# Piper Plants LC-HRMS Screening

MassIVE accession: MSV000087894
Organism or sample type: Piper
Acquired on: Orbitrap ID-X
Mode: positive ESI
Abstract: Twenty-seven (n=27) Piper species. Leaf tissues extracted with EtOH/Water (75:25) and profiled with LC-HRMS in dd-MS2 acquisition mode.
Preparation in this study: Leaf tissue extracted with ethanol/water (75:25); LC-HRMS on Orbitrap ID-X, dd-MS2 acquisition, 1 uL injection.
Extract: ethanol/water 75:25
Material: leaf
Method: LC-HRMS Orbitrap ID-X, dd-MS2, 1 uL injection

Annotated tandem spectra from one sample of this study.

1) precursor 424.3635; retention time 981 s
- Top (> 50 %): 89.0596
- High (20–50 %): 133.0861
- Mid (5–20 %): 177.1119
- Low (≤ 5 %): 195.1225; 239.1496 [C10H23O6+ loss of C12H27N]
Identity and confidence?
[M+NH4]+ of C22H46O6: Laureth-5, CCCCCCCCCCCCOCCOCCOCCOCCOCCO, or an isomer much like it. Estimated probability 0.91.
Structure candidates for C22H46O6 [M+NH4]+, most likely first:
- Laureth-5, CCCCCCCCCCCCOCCOCCOCCOCCOCCO: 39%
- other: 61%

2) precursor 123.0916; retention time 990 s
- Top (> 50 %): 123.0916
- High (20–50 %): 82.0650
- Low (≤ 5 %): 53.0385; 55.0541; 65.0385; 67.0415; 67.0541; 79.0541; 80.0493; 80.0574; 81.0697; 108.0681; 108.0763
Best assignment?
No confident match or formula.

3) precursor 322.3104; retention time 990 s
- Top (> 50 %): 86.0963 [C5H12N+]; 322.3113 [precursor]
- High (20–50 %): 69.0698 [C5H9+]
- Mid (5–20 %): 67.0542 [C5H7+]; 72.0806 [C4H10N+]; 81.0695 [C6H9+]; 83.0854 [C6H11+]; 84.0807 [C5H10N+]; 95.0855 [C7H11+]; 97.1011 [C7H13+]; 112.0756 [C6H10NO+]; 247.7632
What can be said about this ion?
Composition C21H40NO+; not identified further. Estimated probability 1.00.

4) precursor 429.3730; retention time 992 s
- Top (> 50 %): 165.0911 [C10H13O2+]
- Mid (5–20 %): 71.0853 [C5H11+]; 81.0696 [C6H9+]; 95.0853 [C7H11+]; 149.0961 [C10H13O+]; 163.1118 [C11H15O+]; 175.1122 [C12H15O+]; 177.0914 [C11H13O2+]; 191.1069 [C12H15O2+]; 205.1227 [C13H17O2+]; 219.1387 [C14H19O2+]
- Low (≤ 5 %): 69.0696; 109.1009 [C8H13+]; 187.1122; 201.1277; 233.1542
Annotation?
Composition C29H49O2+; not identified further. Likely class: Prenol lipids. Estimated probability 0.96.

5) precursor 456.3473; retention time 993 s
- Top (> 50 %): 86.0963 [C5H12N+]; 135.0441 [C8H7O2+]
- High (20–50 %): 84.0806 [C5H10N+]; 98.0963 [C6H12N+]
- Mid (5–20 %): 112.0756 [C6H10NO+]; 334.3114 [C22H40NO+ loss of C7H6O2]; 456.3490 [precursor]
- Low (≤ 5 %): 161.0600
Which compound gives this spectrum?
Likely formula C29H45NO3 ([M+H]+, ion C29H46NO3+). Estimated probability 0.99.
Structure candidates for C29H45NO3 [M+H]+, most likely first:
- O=C(CCCCCCCCCCCCCCC=Cc1ccc2c(c1)OCO2)N1CCCCC1 (in silico): 14%
- other: 86%

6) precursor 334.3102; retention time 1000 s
- Top (> 50 %): 98.0601 [C5H8NO+]; 334.3104 [precursor]
- High (20–50 %): 72.0808 [C4H10N+]
- Mid (5–20 %): 67.0543 [C5H7+]; 69.0699 [C5H9+]; 70.0652 [C4H8N+]; 81.0335 [C5H5O+]; 81.0699 [C6H9+]; 83.0856 [C6H11+]; 95.0856 [C7H11+]; 109.1013 [C8H13+]; 124.0758 [C7H10NO+]; 138.0916 [C8H12NO+ loss of C14H28]; 152.1072 [C9H14NO+ loss of C13H26]
- Low (≤ 5 %): 79.0542; 95.0492 [C6H7O+]; 97.1013; 110.0965; 126.0914; 166.1230 [C10H16NO+ loss of C12H24]; 180.1387; 280.3006; 306.3160 [C21H40N+ loss of CO]
What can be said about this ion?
Composition C22H40NO+; not identified further. Estimated probability 1.00.

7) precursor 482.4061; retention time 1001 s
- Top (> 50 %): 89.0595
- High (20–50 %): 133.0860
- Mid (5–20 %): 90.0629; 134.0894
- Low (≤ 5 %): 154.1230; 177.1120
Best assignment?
Likely formula C25H52O7 ([M+NH4]+, ion C25H56NO7+). Estimated probability 0.96.
Structure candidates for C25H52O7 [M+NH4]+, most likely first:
- CCCCCCCCCCCCCOCCOCCOCCOCCOCCOCCO: 35%
- other: 65%

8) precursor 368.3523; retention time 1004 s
- Top (> 50 %): 86.0963 [C5H12N+]; 112.0756 [C6H10NO+]; 350.3416 [C23H44NO+ loss of H2O]
- High (20–50 %): 69.0698 [C5H9+]
- Mid (5–20 %): 84.0807 [C5H10N+]; 154.1226 [C9H16NO+]; 168.1380 [C10H18NO+]
- Low (≤ 5 %): 182.1542
Best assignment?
Likely formula C23H45NO2 ([M+H]+, ion C23H46NO2+). Estimated probability 0.99.
Structure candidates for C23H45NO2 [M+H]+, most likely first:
- CCCCCCC(O)CCCCCCCCCCC(=O)N1CCCCC1 (in silico): 12%
- CCCCCCCCCCCCCCCC(O)CC(=O)N1CCCCC1 (in silico): 4%
- other: 84%

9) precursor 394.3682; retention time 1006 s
- Top (> 50 %): 86.0962 [C5H12N+]; 112.0756 [C6H10NO+]
- High (20–50 %): 69.0697 [C5H9+]; 89.0596; 376.3584 [C25H46NO+ loss of H2O]
- Mid (5–20 %): 84.0805 [C5H10N+]; 133.0862; 154.1227 [C9H16NO+]; 168.1391 [C10H18NO+]; 195.1231
- Low (≤ 5 %): 71.0844; 83.0852; 182.1530 [C11H20NO+]
What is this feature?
Composition C25H48NO2+; not identified further. Estimated probability 0.99.

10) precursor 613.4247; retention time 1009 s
- Top (> 50 %): 81.0698 [C6H9+]; 89.0595; 93.0698 [C7H9+]; 105.0697 [C8H9+]; 107.0854 [C8H11+]; 109.1012 [C8H13+]; 119.0855 [C9H11+]; 121.1011 [C9H13+]; 133.1012 [C10H13+]; 145.1013 [C11H13+]; 147.1169 [C11H15+]; 157.1013 [C12H13+]
- High (20–50 %): 95.0854 [C7H11+]; 97.0646 [C6H9O+]; 131.0855 [C10H11+]; 133.0860; 135.1171 [C10H15+]; 139.1118 [C9H15O+]; 143.0855 [C11H11+]; 159.1168 [C12H15+]; 169.1013 [C13H13+]; 171.1171 [C13H15+]; 173.1328 [C13H17+]; 183.1171 [C14H15+]; 185.1327 [C14H17+]; 197.1326 [C15H17+]; 209.1325 [C16H17+]; 211.1484 [C16H19+]
What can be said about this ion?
Best ion formula, uncertain: C41H57O4+. Estimated probability 0.72.

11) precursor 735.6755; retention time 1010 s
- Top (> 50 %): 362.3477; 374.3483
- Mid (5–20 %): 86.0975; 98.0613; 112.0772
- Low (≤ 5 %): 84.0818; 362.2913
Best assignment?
No annotation.

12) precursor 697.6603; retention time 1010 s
- Top (> 50 %): 336.3257 [C22H42NO+]; 362.3413 [C24H44NO+]
- Mid (5–20 %): 98.0598 [C5H8NO+]
What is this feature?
The ion is best explained as C46H85N2O2+.
